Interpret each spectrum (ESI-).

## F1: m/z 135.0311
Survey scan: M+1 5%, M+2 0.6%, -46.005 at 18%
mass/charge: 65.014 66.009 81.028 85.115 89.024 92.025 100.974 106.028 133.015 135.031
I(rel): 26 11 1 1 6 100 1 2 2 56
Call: Composition C5H3N4O-; not identified further. Class: Imidazopyrimidines. (p = 1.00). It comes off at 103 s. Energy setting: 35.
Assigned peaks: m/z 65.014 C3HN2- (C2H2N2O lost); m/z 92.025 C4H2N3- (HNCO lost); m/z 135.031 precursor

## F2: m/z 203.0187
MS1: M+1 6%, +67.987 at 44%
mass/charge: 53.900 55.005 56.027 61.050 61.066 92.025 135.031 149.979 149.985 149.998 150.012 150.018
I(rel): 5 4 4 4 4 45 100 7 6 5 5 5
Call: Likely formula C5H4N4O ([M-H+HCOONa]-, ion C6H4N4NaO3-). Class: Imidazopyrimidines. Another ion of the same compound would help confirm this. (p = 0.93). It comes off at 106 s. Energy setting: 35.
Assigned peaks: m/z 92.025 C4H2N3- (C2H2NNaO3 lost); m/z 135.031 C5H3N4O- (CHNaO2 lost)

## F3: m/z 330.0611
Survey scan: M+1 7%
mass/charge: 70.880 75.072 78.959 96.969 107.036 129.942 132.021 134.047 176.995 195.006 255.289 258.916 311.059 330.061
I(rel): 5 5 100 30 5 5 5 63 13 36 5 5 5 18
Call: [M-H]-, C10H14N5O6P, P(=O)(O)(O)OCC1OC(n2cnc3c(N)ncnc32)CC1O, Deoxyadenosine monophosphate [level 2]. (Nucleosides, nucleotides, and analogues > Purine nucleotides). It comes off at 121 s. Energy setting: 35.
Assigned peaks: m/z 78.959 O3P- metaphosphate; m/z 96.969 H2O4P- dihydrogen phosphate; m/z 107.036 C4H3N4-; m/z 134.047 C5H4N5- deprotonated adenine; m/z 176.995 C5H6O5P- (C5H7N5O lost); m/z 195.006 C5H8O6P- (*C1CC(O)C(COP(=O)(O)O)O1); m/z 330.061 precursor

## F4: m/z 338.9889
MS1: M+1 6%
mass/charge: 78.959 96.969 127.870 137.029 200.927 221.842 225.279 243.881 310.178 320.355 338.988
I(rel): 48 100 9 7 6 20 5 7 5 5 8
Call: Likely formula C6H14O12P2 ([M-H]-, ion C6H13O12P2-). Class: Organooxygen compounds. (p = 0.99). It comes off at 134 s. Energy setting: 35.
Assigned peaks: m/z 78.959 O3P-; m/z 96.969 H2O4P-; m/z 338.988 precursor
Chance of each structure for C6H14O12P2 [M-H]-: 1,6-di-O-phosphono-fructose, O=C(COP(=O)(O)O)C(O)C(O)C(O)COP(=O)(O)O: 0.30; Fosfructose, O=P(O)(O)OCC1OC(O)(COP(=O)(O)O)C(O)C1O: 0.11; Glucose-1,6-diphosphate, O=P(O)(O)OCC1OC(OP(=O)(O)O)C(O)C(O)C1O: 0.09; Fructose 2,6-bisphosphate, O=P(O)(O)OCC1OC(CO)(OP(=O)(O)O)C(O)C1O: 0.08; O=C(C(CO)OP(=O)(O)O)C(O)C(O)COP(=O)(O)O: 0.07; other: 0.35

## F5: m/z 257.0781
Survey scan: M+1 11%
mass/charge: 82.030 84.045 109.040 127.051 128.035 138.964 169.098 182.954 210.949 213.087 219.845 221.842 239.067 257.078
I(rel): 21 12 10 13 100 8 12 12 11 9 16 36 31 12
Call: Composition C10H13N2O6-; not identified further. Class: Carboxylic acids and derivatives. (p = 1.00). It comes off at 175 s. Energy setting: 35.
Assigned peaks: m/z 82.030 C4H4NO- (C6H9NO5 lost); m/z 84.045 C4H6NO- (C6H7NO5 lost); m/z 109.040 C5H5N2O- (C5H8O5 lost); m/z 127.051 C5H7N2O2- (C5H6O4 lost); m/z 128.035 C5H6NO3- (C5H7NO3 lost); m/z 169.098 C8H13N2O2- (C2O4 lost); m/z 213.087 C9H13N2O4- (CO2 lost); m/z 239.067 C10H11N2O5- (H2O lost); m/z 257.078 precursor

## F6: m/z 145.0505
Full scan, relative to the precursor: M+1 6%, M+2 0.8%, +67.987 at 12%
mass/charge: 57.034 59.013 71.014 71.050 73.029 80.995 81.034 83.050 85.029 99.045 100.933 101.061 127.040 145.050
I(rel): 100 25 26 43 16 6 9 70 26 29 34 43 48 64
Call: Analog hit: 3-Hydroxyglutaric acid | O=C(O)CC(O)CC(=O)O | [M-H]- | delta -1.9793 | +CH2 -O. Formula C6H10O4, [M-H]-. Treat the relationship as a lead only. It comes off at 225 s. Energy setting: 35.
Assigned peaks: m/z 57.034 C3H5O- (C3H4O3 lost); m/z 59.013 C2H3O2- (C4H6O2 lost); m/z 83.050 C5H7O- (CH2O3 lost); m/z 85.029 C4H5O2- (C2H4O2 lost); m/z 99.045 C5H7O2- (CH2O2 lost); m/z 101.061 C5H9O2- (CO2 lost); m/z 127.040 C6H7O3- (H2O lost); m/z 145.050 precursor

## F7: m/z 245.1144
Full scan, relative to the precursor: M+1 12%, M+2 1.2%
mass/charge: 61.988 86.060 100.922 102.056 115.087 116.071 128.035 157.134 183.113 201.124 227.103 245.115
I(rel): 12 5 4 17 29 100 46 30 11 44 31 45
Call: Putatively Val-Glu (C10H18N2O5, [M-H]-): CC(C)C(N)C(=O)NC(CCC(=O)O)C(=O)O. (Carboxylic acids and derivatives). It comes off at 234 s. Energy setting: 35.
Assigned peaks: m/z 86.060 C4H8NO- (C6H9NO4 lost); m/z 102.056 C4H8NO2- (C6H9NO3 lost); m/z 115.087 C5H11N2O- (*NC(=O)C(N)C(C)C); m/z 116.071 C5H10NO2- (C5H7NO3 lost); m/z 128.035 C5H6NO3- (C5H11NO2 lost); m/z 157.134 C8H17N2O- (C2O4 lost); m/z 183.113 C9H15N2O2- (CH2O3 lost); m/z 201.124 C9H17N2O3- (CO2 lost); m/z 227.103 C10H15N2O4- (H2O lost); m/z 245.115 precursor

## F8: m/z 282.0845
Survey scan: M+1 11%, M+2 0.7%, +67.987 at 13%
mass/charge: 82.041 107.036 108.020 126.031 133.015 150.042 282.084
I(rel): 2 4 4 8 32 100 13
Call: Putatively Guanosine (C10H13N5O5, [M-H]-): Nc1nc(=O)c2ncn(C3OC(CO)C(O)C3O)c2[nH]1. Belongs to Nucleosides, nucleotides, and analogues / Purine nucleosides. It comes off at 237 s. Energy setting: 35.
Assigned peaks: m/z 82.041 C3H4N3-; m/z 107.036 C4H3N4- (C6H9NO5 lost); m/z 108.020 C4H2N3O- (C6H10N2O4 lost); m/z 126.031 C4H4N3O2- (C6H8N2O3 lost); m/z 150.042 C5H4N5O- (*n1cnc2c(=O)nc(N)[nH]c21); m/z 282.084 precursor

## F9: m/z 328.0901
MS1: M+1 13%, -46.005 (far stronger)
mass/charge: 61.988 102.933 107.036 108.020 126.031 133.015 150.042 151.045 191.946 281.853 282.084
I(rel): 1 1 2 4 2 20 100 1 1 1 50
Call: Composition C11H14N5O7-; not identified further. Class: Purine nucleosides. (p = 1.00). It comes off at 238 s. Energy setting: 35.
Assigned peaks: m/z 150.042 C5H4N5O- (C6H10O6 lost); m/z 282.084 C10H12N5O5- (CH2O2 lost)

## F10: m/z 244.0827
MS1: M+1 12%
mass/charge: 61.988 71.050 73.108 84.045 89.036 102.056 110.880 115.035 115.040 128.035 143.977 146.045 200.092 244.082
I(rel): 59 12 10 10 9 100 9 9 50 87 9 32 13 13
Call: Composition C10H14NO6-; not identified further. Class: Carboxylic acids and derivatives. (p = 1.00). It comes off at 257 s. Energy setting: 35.
Assigned peaks: m/z 71.050 C4H7O- (C6H7NO5 lost); m/z 84.045 C4H6NO- (C6H8O5 lost); m/z 102.056 C4H8NO2- (C6H6O4 lost); m/z 115.040 C5H7O3- (C5H7NO3 lost); m/z 128.035 C5H6NO3- (C5H8O3 lost); m/z 146.045 C5H8NO4- (C5H6O2 lost); m/z 200.092 C9H14NO4- (CO2 lost); m/z 244.082 precursor

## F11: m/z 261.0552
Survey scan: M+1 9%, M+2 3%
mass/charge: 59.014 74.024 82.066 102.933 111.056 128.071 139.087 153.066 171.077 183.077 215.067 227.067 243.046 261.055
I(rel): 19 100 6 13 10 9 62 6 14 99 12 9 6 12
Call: Likely formula C9H14N2O5S ([M-H]-, ion C9H13N2O5S-). Class: Carboxylic acids and derivatives. (p = 0.98). It comes off at 259 s. Energy setting: 35.
Assigned peaks: m/z 59.014 C2H3O2-; m/z 74.024 C2H4NO2- (C7H9NO3S lost); m/z 82.066 C5H8N- (C4H5NO5S lost); m/z 111.056 C5H7N2O- (C4H6O4S lost); m/z 128.071 C6H10NO2- (C3H3NO3S lost); m/z 139.087 C7H11N2O- (C2H2O4S lost); m/z 153.066 C7H9N2O2- (C2H4O3S lost); m/z 171.077 C7H11N2O3- (C2H2O2S lost); m/z 183.077 C8H11N2O3- (CH2O2S lost); m/z 215.067 C8H11N2O5- (CH2S lost); m/z 227.067 C9H11N2O5- (H2S lost); m/z 261.055 precursor
Chance of each structure for C9H14N2O5S [M-H]-: O=C(O)CNC(=O)C1CCSCC(C(=O)O)N1 (in silico): 0.14; 2-(1,3-thiazolidine-4-carbonylamino)pentanedioic acid, O=C(O)CCC(NC(=O)C1CSCN1)C(=O)O: 0.03; other: 0.83

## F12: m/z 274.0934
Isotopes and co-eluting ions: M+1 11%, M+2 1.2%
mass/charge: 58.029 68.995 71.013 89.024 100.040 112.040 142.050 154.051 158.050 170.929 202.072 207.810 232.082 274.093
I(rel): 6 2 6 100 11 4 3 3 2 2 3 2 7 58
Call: Likely formula C11H17NO7 ([M-H]-, ion C11H16NO7-). (p = 0.98). It comes off at 264 s. Energy setting: 35.
Assigned peaks: m/z 58.029 C2H4NO-; m/z 71.013 C3H3O2-; m/z 89.024 C3H5O3- (C8H11NO4 lost); m/z 100.040 C4H6NO2- (C7H10O5 lost); m/z 112.040 C5H6NO2- (C6H10O5 lost); m/z 232.082 C9H14NO6- (C2H2O lost); m/z 274.093 precursor
Chance of each structure for C11H17NO7 [M-H]-: CC(O)=NC1C2OCC(O2)C(O)C1OC(C)C(=O)O: 0.43; CC(=O)NC1C2COC(O2)C(O)C1OC(C)C(=O)O: 0.06; other: 0.51

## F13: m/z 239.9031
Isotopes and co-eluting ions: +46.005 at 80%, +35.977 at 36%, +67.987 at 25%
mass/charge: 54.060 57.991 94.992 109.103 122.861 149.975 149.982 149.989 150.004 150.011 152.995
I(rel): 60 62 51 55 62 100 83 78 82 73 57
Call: No confident match or formula. It comes off at 276 s. Energy setting: 35.

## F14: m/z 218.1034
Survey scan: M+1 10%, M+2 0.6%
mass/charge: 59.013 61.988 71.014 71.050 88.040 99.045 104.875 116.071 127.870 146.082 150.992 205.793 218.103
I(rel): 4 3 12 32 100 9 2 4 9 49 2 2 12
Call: [M-H]-, C9H17NO5, CC(C)(CO)C(O)C(=O)NCCC(=O)O, pantothenic acid [level 2]. Compound class: Organooxygen compounds. It comes off at 296 s. Energy setting: 35.
Assigned peaks: m/z 59.013 C2H3O2- acetate or sugar cross-ring ion; m/z 71.014 C3H3O2- (C6H13NO3 lost); m/z 71.050 C4H7O- (*C(C)(C)CO); m/z 88.040 C3H6NO2- (C6H10O3 lost); m/z 99.045 C5H7O2- (C4H9NO3 lost); m/z 116.071 C5H10NO2- (C4H6O3 lost); m/z 146.082 C6H12NO3- (*NC(=O)C(O)C(C)(C)CO); m/z 218.103 precursor

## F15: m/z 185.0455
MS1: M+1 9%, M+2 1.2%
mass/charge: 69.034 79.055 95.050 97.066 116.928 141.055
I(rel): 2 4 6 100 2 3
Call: Likely formula C8H10O5 ([M-H]-, ion C8H9O5-). (p = 0.97). It comes off at 297 s. Energy setting: 35.
Assigned peaks: m/z 95.050 C6H7O- (C2H2O4 lost); m/z 97.066 C6H9O- (C2O4 lost)
Chance of each structure for C8H10O5 [M-H]-: 3-(2-hydroxy-4-methyl-5-oxo-2H-furan-3-yl)propanoic acid, CC1=C(CCC(=O)O)C(O)OC1=O: 0.10; other: 0.90

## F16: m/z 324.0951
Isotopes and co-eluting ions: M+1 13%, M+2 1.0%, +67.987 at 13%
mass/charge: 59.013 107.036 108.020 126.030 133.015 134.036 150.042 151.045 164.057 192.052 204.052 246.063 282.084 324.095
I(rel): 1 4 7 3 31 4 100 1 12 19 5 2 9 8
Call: Composition C12H14N5O6-; not identified further. Class: Purine nucleosides. (p = 1.00). It comes off at 308 s. Energy setting: 35.
Assigned peaks: m/z 107.036 C4H3N4-; m/z 108.020 C4H2N3O-; m/z 134.036 C6H4N3O- (C6H10N2O5 lost); m/z 150.042 C5H4N5O- (C7H10O5 lost); m/z 164.057 C6H6N5O- (C6H8O5 lost); m/z 192.052 C7H6N5O2- (C5H8O4 lost); m/z 204.052 C8H6N5O2- (C4H8O4 lost); m/z 282.084 C10H12N5O5- (C2H2O lost); m/z 324.095 precursor

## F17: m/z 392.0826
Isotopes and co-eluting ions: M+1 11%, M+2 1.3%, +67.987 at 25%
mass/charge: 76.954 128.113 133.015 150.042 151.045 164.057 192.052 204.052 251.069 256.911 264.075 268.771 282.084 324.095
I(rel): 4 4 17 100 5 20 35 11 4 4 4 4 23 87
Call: Likely formula C12H15N5O6 ([M-H+HCOONa]-, ion C13H15N5NaO8-). Class: Purine nucleosides. Another ion of the same compound would help confirm this. (p = 0.93). It comes off at 309 s. Energy setting: 35.
Assigned peaks: m/z 150.042 C5H4N5O-; m/z 164.057 C6H6N5O-; m/z 192.052 C7H6N5O2-; m/z 204.052 C8H6N5O2- (C5H9NaO6 lost); m/z 282.084 C10H12N5O5- (C3H3NaO3 lost); m/z 324.095 C12H14N5O6- (CHNaO2 lost)

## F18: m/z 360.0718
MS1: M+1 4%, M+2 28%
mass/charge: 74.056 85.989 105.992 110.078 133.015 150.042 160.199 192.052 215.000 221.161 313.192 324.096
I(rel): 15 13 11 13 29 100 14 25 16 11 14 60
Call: Likely formula C12H15N5O6 ([M+Cl]-, ion C12H15ClN5O6-). Class: Purine nucleosides. (p = 0.93). It comes off at 310 s. Energy setting: 35.
Assigned peaks: m/z 85.989 C2NO3-; m/z 150.042 C5H4N5O-; m/z 192.052 C7H6N5O2- (C5H9ClO4 lost)
Chance of each structure for C12H15N5O6 [M+Cl]-: CC(=O)Nc1nc2c(ncn2C2OC(CO)C(O)C2O)c(=O)[nH]1: 0.45; other: 0.55

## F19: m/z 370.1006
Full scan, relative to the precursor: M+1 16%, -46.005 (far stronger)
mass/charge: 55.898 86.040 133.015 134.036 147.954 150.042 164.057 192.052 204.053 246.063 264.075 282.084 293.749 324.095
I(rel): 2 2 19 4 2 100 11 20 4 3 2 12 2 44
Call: Composition C13H16N5O8-; not identified further. Class: Purine nucleosides. (p = 1.00). It comes off at 311 s. Energy setting: 35.
Assigned peaks: m/z 150.042 C5H4N5O-; m/z 164.057 C6H6N5O-; m/z 192.052 C7H6N5O2- (C6H10O6 lost); m/z 204.053 C8H6N5O2- (C5H10O6 lost); m/z 282.084 C10H12N5O5- (C3H4O3 lost); m/z 324.095 C12H14N5O6- (CH2O2 lost)

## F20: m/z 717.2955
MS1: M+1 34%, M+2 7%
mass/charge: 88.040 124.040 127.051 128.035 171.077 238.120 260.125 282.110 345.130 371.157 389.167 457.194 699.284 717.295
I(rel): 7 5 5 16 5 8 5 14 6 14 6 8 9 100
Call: Composition C29H45N6O15-; not identified further. Class: Carboxylic acids and derivatives. (p = 0.94). It comes off at 311 s. Energy setting: 35.
Assigned peaks: m/z 88.040 C3H6NO2-; m/z 124.040 C6H6NO2-; m/z 127.051 C5H7N2O2-; m/z 128.035 C5H6NO3-; m/z 171.077 C7H11N2O3-; m/z 238.120 C11H16N3O3-; m/z 260.125 C10H18N3O5-; m/z 282.110 C12H16N3O5-; m/z 345.130 C14H21N2O8-; m/z 371.157 C15H23N4O7-; m/z 457.194 C19H29N4O9-; m/z 699.284 C29H43N6O14- (H2O lost); m/z 717.295 precursor

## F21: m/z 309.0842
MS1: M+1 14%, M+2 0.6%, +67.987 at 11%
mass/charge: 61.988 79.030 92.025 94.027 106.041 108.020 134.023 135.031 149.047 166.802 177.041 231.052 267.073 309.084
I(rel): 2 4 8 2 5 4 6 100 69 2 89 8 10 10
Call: Likely formula C12H14N4O6 ([M-H]-, ion C12H13N4O6-). (p = 1.00). It comes off at 312 s. Energy setting: 35.
Assigned peaks: m/z 92.025 C4H2N3-; m/z 106.041 C5H4N3-; m/z 135.031 C5H3N4O- (C7H10O5 lost); m/z 149.047 C6H5N4O- (C6H8O5 lost); m/z 177.041 C7H5N4O2- (C5H8O4 lost); m/z 231.052 C10H7N4O3- (C2H6O3 lost); m/z 267.073 C10H11N4O5- (C2H2O lost); m/z 309.084 precursor
Chance of each structure for C12H14N4O6 [M-H]-: CC(=O)OCC1OC(n2cnc3c(=O)[nH]cnc32)C(O)C1O: 0.22; other: 0.78

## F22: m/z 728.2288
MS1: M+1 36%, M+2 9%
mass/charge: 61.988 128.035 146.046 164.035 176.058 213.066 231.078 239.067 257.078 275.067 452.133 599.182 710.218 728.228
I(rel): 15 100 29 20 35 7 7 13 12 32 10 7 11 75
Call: Composition C30H34N9O13-; not identified further. Class: Carboxylic acids and derivatives. (p = 0.98). It comes off at 317 s. Energy setting: 35.
Assigned peaks: m/z 128.035 C5H6NO3-; m/z 146.046 C5H8NO4-; m/z 164.035 C8H6NO3-; m/z 176.058 C7H6N5O-; m/z 213.066 C12H9N2O2-; m/z 231.078 C12H11N2O3-; m/z 275.067 C13H11N2O5-; m/z 710.218 C30H32N9O12- (H2O lost); m/z 728.228 precursor

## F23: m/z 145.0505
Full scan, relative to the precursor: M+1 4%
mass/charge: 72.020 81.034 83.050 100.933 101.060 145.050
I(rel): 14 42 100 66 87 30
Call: Composition C6H9O4-; not identified further. (p = 1.00). It comes off at 321 s. Energy setting: 35.
Assigned peaks: m/z 81.034 C5H5O- (CH2O2 + H2O lost); m/z 83.050 C5H7O- (CH2O3 lost); m/z 101.060 C5H9O2- (CO2 lost); m/z 145.050 precursor

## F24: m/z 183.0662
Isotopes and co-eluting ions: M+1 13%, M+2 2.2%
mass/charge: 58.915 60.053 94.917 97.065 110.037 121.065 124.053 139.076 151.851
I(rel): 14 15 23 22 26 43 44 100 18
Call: Likely formula C9H12O4 ([M-H]-, ion C9H11O4-). (p = 0.96). It comes off at 363 s. Energy setting: 35.
Assigned peaks: m/z 97.065 C6H9O- (C3H2O3 lost); m/z 110.037 C6H6O2-•; m/z 121.065 C8H9O- (CH2O3 lost); m/z 124.053 C7H8O2-•; m/z 139.076 C8H11O2- (CO2 lost)

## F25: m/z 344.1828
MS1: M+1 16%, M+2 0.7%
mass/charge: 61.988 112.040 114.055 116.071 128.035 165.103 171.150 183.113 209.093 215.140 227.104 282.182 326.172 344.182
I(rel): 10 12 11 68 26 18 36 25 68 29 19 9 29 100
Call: Composition C15H26N3O6-; not identified further. Class: Carboxylic acids and derivatives. (p = 1.00). It comes off at 368 s. Energy setting: 35.
Assigned peaks: m/z 112.040 C5H6NO2-; m/z 114.055 C5H8NO2-; m/z 116.071 C5H10NO2-; m/z 128.035 C5H6NO3-; m/z 165.103 C9H13N2O- (C6H13NO5 lost); m/z 171.150 C9H19N2O- (C6H7NO5 lost); m/z 183.113 C9H15N2O2- (C6H11NO4 lost); m/z 209.093 C10H13N2O3- (C5H13NO3 lost); m/z 215.140 C10H19N2O3- (C5H7NO3 lost); m/z 227.104 C10H15N2O4- (C5H11NO2 lost); m/z 282.182 C14H24N3O3- (CH2O3 lost); m/z 326.172 C15H24N3O5- (H2O lost); m/z 344.182 precursor

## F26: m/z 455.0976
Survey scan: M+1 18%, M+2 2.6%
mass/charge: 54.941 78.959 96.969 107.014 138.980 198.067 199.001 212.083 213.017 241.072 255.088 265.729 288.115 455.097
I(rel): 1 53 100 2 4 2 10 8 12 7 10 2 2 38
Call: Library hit: flavin mononucleotide; C17H21N4O9P; [M-H]-; C(O)(COP(=O)(O)O)C(O)C(O)Cn1c2nc(=O)[nH]c(=O)c-2nc2cc(C)c(C)cc21. Belongs to Nucleosides, nucleotides, and analogues > Flavin nucleotides. It comes off at 397 s. Energy setting: 35.
Assigned peaks: m/z 78.959 O3P- metaphosphate; m/z 96.969 H2O4P- dihydrogen phosphate; m/z 138.980 C2H4O5P-; m/z 198.067 C11H8N3O-; m/z 199.001 C4H8O7P- (*C(O)C(O)C(O)COP(=O)(O)O); m/z 212.083 C12H10N3O-; m/z 213.017 C5H10O7P- (*CC(O)C(O)C(O)COP(=O)(O)O); m/z 241.072 C12H9N4O2- (*n1c2nc(=O)[nH]c(=O)c-2nc2cc(C)c(C)cc21); m/z 255.088 C13H11N4O2- (*Cn1c2nc(=O)[nH]c(=O)c-2nc2cc(C)c(C)cc21); m/z 455.097 precursor

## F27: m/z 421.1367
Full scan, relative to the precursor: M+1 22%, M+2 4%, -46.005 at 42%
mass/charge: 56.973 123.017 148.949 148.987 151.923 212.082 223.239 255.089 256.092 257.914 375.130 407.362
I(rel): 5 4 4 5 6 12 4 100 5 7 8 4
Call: Composition C18H21N4O8-; not identified further. Class: Pteridines and derivatives. (p = 1.00). It comes off at 431 s. Energy setting: 35.
Assigned peaks: m/z 212.082 C12H10N3O-; m/z 255.089 C13H11N4O2- (C5H10O6 lost); m/z 375.130 C17H19N4O6- (CH2O2 lost)

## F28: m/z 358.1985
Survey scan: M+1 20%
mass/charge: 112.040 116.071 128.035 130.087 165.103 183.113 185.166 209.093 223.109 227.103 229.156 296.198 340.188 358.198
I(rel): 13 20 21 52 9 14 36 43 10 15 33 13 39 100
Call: Likely formula C16H29N3O6 ([M-H]-, ion C16H28N3O6-). Class: Carboxylic acids and derivatives. (p = 0.99). It comes off at 433 s. Energy setting: 35.
Assigned peaks: m/z 112.040 C5H6NO2-; m/z 116.071 C5H10NO2-; m/z 128.035 C5H6NO3-; m/z 130.087 C6H12NO2-; m/z 165.103 C9H13N2O- (C7H15NO5 lost); m/z 183.113 C9H15N2O2- (C7H13NO4 lost); m/z 185.166 C10H21N2O- (C6H7NO5 lost); m/z 209.093 C10H13N2O3- (C6H15NO3 lost); m/z 223.109 C11H15N2O3- (C5H13NO3 lost); m/z 227.103 C10H15N2O4- (C6H13NO2 lost); m/z 229.156 C11H21N2O3- (C5H7NO3 lost); m/z 296.198 C15H26N3O3- (CH2O3 lost); m/z 340.188 C16H26N3O5- (H2O lost); m/z 358.198 precursor
Chance of each structure for C16H29N3O6 [M-H]-: Glu-Val-Ile, CCC(C)C(NC(=O)C(NC(=O)C(N)CCC(=O)O)C(C)C)C(=O)O: 0.10; Glu-Val-Leu, CC(C)CC(NC(=O)C(NC(=O)C(N)CCC(=O)O)C(C)C)C(=O)O: 0.10; other: 0.80

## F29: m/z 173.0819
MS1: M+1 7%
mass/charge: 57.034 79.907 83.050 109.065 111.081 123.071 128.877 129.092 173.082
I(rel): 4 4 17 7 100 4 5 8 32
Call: Suberic acid, C8H14O4, [M-H]-, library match (level 2). SMILES O=C(O)CCCCCCC(=O)O. Compound class: Fatty Acyls. It comes off at 468 s. Energy setting: 35.
Assigned peaks: m/z 57.034 C3H5O- (C5H8O3 lost); m/z 83.050 C5H7O- (C3H6O3 lost); m/z 109.065 C7H9O- (CH2O2 + H2O lost); m/z 111.081 C7H11O- (CH2O3 lost); m/z 129.092 C7H13O2- (CO2 lost); m/z 173.082 precursor

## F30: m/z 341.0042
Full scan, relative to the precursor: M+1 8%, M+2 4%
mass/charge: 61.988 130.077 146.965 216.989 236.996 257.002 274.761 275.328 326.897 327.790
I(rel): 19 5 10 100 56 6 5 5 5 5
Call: Not annotated. It comes off at 495 s. Energy setting: 35.

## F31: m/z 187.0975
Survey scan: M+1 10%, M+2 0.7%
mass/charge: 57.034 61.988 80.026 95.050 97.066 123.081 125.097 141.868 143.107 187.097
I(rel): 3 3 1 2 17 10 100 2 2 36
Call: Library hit: Azelaic acid; C9H16O4; [M-H]-; OC(=O)CCCCCCCC(=O)O. Belongs to Lipids and lipid-like molecules / Fatty Acyls. It comes off at 501 s. Energy setting: 35.
Assigned peaks: m/z 57.034 C3H5O- (C6H10O3 lost); m/z 95.050 C6H7O- (C3H8O3 lost); m/z 97.066 C6H9O- (C3H6O3 lost); m/z 123.081 C8H11O- (CH2O2 + H2O lost); m/z 125.097 C8H13O- (CH2O3 lost); m/z 143.107 C8H15O2- (CO2 lost); m/z 187.097 precursor

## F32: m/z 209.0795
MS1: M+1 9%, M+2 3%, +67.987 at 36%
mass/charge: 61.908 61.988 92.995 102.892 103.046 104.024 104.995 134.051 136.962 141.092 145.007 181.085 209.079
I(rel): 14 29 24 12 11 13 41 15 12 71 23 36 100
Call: Composition C9H14NaO4-; not identified further. Another ion of the same compound would help confirm this. (p = 0.90). It comes off at 503 s. Energy setting: 35.
Assigned peaks: m/z 92.995 C3H2NaO2- (C6H12O2 lost); m/z 104.995 C4H2NaO2- (C5H12O2 lost); m/z 141.092 C8H13O2- (CHNaO2 lost); m/z 181.085 C8H14NaO3- (CO lost); m/z 209.079 precursor

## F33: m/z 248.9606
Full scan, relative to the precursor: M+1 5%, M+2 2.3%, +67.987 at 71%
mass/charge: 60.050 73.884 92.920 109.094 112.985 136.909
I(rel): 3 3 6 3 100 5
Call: Not annotated. It comes off at 509 s. Energy setting: 35.

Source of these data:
Source: Vibrio cholerae
MS platform: Thermo Fusion Orbitrap
Run details: method: rp neg; material: bacterial cells; strain: N16961 background; sample source: Bacterial origin; factor: mutanat
Project: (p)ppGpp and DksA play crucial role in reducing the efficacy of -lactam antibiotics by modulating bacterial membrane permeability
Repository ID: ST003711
